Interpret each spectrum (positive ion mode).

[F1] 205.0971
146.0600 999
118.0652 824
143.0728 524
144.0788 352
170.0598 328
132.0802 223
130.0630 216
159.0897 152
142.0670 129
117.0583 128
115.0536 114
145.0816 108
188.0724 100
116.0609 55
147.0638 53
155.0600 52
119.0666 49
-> Neutral formula C11H12N2O2 ([M+H]+); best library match Tryptophan, SMILES NC(Cc1c[nH]c2ccccc12)C(=O)O. Regioisomers cannot be ruled out by MS2. Elutes at 0.8 min.

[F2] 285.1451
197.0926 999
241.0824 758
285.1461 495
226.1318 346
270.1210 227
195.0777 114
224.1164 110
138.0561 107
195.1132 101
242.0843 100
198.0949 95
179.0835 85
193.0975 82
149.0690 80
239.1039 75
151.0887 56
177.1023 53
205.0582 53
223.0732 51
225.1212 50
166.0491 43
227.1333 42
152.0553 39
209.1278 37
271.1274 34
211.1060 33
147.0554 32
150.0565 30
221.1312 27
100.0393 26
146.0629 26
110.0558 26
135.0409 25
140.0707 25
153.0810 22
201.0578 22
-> Level 3: C13H20N2O5 | [M+H]+ | Palythene or isomer | CC=CNC1=C(OC)C(=NCC(=O)O)CC(O)(CO)C1 Could also be CCC=NC1=C(OC)C(=NCC(=O)O)CC(O)(CO)C1. Elutes at 0.4 min.

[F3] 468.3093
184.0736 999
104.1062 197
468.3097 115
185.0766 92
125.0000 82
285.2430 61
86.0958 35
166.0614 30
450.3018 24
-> Fragments are those of a lysophosphatidylcholine. Mass fits LPC 14:0, C22H46NO7P, as [M+H]+. Branching and the place of the chain on the backbone are not determined. Elutes at 6.4 min.

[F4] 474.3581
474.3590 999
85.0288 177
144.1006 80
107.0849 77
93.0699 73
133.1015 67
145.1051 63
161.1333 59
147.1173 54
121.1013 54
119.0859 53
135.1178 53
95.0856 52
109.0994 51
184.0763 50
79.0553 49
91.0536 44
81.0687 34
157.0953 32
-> Ion formula C29H48NO4+; adduct and structure open. (p = 0.96). Elutes at 7.3 min.

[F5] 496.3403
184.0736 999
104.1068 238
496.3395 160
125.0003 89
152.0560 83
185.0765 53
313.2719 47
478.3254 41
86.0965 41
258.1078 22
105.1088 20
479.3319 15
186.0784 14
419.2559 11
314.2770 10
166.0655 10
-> [M+H]+ of LPC 16:0, C24H50NO7P (rule-based lipid annotation). Branching and the place of the chain on the backbone are not determined. Elutes at 7.0 min.

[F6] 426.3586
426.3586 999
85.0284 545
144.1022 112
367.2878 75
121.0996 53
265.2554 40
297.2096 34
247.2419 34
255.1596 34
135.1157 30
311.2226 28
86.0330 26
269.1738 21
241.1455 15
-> C25H47NO4, seen as [M+H]+: CAR 18:1. Double-bond position and branching are not determined. Elutes at 7.5 min.

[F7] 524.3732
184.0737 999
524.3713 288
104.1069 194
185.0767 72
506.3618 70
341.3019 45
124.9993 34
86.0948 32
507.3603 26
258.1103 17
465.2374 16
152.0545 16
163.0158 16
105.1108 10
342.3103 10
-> Fragments are those of a lysophosphatidylcholine. Mass fits LPC 18:0, C26H54NO7P, as [M+H]+. The spectrum gives chain length, not branching or attachment site. Elutes at 7.6 min.

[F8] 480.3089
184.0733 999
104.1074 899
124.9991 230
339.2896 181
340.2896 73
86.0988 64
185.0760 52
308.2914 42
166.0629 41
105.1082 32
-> Ion formula C23H47NO7P+; adduct and structure open. (p = 1.00). Elutes at 7.2 min.

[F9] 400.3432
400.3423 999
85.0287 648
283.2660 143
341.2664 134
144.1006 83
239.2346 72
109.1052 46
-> [M+H]+ of CAR 16:0, C23H45NO4 (rule-based lipid annotation). Elutes at 7.4 min.

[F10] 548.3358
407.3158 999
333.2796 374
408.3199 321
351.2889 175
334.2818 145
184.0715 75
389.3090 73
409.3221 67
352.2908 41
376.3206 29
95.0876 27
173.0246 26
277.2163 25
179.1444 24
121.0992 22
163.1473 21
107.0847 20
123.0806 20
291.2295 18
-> Ion formula C27H51NO8P+; adduct and structure open. (p = 0.99). Elutes at 7.3 min.

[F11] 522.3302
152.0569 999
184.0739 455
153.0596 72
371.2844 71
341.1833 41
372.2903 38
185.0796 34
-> No confident match or formula. Elutes at 7.7 min.

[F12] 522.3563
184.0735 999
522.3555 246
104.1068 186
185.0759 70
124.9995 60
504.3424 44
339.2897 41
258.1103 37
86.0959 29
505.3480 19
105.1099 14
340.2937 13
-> Fragments are those of a lysophosphatidylcholine. Mass fits LPC 18:1, C26H52NO7P, as [M+H]+. Double-bond position and branching are not determined. Elutes at 7.1 min.

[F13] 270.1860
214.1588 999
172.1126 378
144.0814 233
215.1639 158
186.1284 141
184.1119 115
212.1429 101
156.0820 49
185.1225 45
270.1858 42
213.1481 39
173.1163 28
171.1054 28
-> Ion C18H24NO+, likely [M+H]+ of C18H23NO; structure open. (p = 0.90). Elutes at 7.6 min.

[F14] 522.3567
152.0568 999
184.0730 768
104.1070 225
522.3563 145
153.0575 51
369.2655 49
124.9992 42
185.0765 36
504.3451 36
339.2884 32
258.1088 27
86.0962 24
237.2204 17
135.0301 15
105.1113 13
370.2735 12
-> [M+H]+ of LPC 18:1, C26H52NO7P (rule-based lipid annotation). Elutes at 7.2 min.

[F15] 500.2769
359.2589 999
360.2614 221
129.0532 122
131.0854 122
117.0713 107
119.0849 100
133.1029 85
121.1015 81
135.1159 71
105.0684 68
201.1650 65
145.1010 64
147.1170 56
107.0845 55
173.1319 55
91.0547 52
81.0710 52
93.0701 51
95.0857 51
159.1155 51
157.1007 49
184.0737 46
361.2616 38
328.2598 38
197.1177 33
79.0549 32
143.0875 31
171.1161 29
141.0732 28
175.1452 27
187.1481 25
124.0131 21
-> [M+H]+ of LPE 20:5, C25H42NO7P (rule-based lipid annotation). Elutes at 6.4 min.

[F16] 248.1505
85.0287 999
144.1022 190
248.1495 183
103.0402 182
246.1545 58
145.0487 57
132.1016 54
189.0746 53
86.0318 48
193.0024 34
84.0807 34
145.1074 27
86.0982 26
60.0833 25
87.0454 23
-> C11H21NO5, seen as [M+H]+: CAR 4:0;O. The places of the oxygens and of any double bond are not determined. Elutes at 0.3 min.

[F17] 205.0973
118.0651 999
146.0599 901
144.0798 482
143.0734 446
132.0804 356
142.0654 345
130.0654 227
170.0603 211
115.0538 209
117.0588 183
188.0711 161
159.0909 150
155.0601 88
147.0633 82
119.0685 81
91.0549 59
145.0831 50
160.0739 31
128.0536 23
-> [M+H]+ of Tryptophan (C11H12N2O2); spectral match. NC(Cc1c[nH]c2ccccc12)C(=O)O. Elutes at 0.9 min.

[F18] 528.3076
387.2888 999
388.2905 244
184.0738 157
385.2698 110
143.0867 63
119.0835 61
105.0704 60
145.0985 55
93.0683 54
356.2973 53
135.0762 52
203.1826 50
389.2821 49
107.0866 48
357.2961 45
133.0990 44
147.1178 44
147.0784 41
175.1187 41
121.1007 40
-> Ion formula C27H47NO7P+; adduct and structure open. (p = 0.97). Elutes at 7.0 min.

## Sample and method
Source given for the study: food metagenome
MS platform: maXis
Study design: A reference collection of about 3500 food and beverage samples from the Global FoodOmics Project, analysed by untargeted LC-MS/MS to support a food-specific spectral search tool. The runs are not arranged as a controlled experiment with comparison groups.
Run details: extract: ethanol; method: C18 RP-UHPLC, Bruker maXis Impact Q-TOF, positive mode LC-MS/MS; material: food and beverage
Dataset: Global Foodomics dataset 3500
Accession: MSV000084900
